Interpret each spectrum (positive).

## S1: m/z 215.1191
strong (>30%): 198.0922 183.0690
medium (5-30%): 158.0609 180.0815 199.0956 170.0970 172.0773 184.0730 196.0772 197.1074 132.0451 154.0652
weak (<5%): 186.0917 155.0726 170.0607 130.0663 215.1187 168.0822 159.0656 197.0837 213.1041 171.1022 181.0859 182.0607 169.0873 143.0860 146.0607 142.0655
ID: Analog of Huperzine A (CC=C1C2C=C(C)CC1(N)c1ccc(=O)[nH]c1C2); mass difference -28.0313, -C2H4. (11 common, 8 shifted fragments) Ion C13H15N2O+, neutral C13H14N2O. The formula is firmer than the structure. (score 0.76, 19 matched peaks). tR 1.6 min.
Assigned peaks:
- 132.0451: C8H6NO+
- 142.0655: C10H8N+
- 146.0607: C9H8NO+
- 154.0652: C11H8N+
- 158.0609: C10H8NO+
- 168.0822: C12H10N+
- 170.0607: C11H8NO+
- 170.0970: C12H12N+
- 172.0773: C11H10NO+
- 180.0815: C13H10N+
- 183.0690: C12H9NO+•
- 186.0917: C12H12NO+
- 198.0922: C13H12NO+
- 215.1187: C13H15N2O+ precursor

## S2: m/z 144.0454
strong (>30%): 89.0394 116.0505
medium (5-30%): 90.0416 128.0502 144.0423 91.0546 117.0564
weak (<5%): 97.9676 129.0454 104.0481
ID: Ion formula C9H6NO+; adduct and structure open. Estimated probability 1.00. tR 1.5 min.
Assigned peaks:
- 89.0394: C7H5+
- 116.0505: C8H6N+
Candidates, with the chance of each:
- 6% Indole-2-carboxylic acid, O=C(O)c1cc2ccccc2[nH]1 as [M+H-H2O]+
- 4% O=c1c2[nH]c3ccccc3c12 as [M+H]+ (in silico)
- 90% other

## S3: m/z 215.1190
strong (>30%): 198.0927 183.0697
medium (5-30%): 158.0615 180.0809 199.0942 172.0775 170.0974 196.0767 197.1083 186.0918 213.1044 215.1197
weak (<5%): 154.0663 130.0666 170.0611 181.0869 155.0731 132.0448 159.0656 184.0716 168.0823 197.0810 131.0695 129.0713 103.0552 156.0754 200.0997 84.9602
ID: Likely formula C13H14N2O ([M+H]+, ion C13H15N2O+). Estimated probability 0.99. tR 1.5 min.
Assigned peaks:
- 130.0666: C9H8N+
- 154.0663: C11H8N+
- 158.0615: C10H8NO+
- 170.0611: C11H8NO+
- 170.0974: C12H12N+
- 172.0775: C11H10NO+
- 180.0809: C13H10N+
- 183.0697: C12H9NO+•
- 186.0918: C12H12NO+
- 197.1083: C13H13N2+
- 198.0927: C13H12NO+
- 215.1197: C13H15N2O+ precursor
Candidates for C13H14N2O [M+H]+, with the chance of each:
- 21% 3-pyrrolidin-3-yl-1H-quinolin-2-one, O=c1[nH]c2ccccc2cc1C1CCNC1
- 8% 3-pyrrolidin-2-yl-1H-quinolin-2-one, O=c1[nH]c2ccccc2cc1C1CCCN1
- 71% other

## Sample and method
Source given for the study: food metagenome
Mass spectrometer: maXis
Preparation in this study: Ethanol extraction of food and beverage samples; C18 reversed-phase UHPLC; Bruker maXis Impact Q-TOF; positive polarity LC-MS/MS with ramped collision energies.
Sample: extract: ethanol; material: food and beverage; method: C18 RP-UHPLC, Bruker maXis Impact Q-TOF, positive mode LC-MS/MS
Study: Global Foodomics dataset 3500
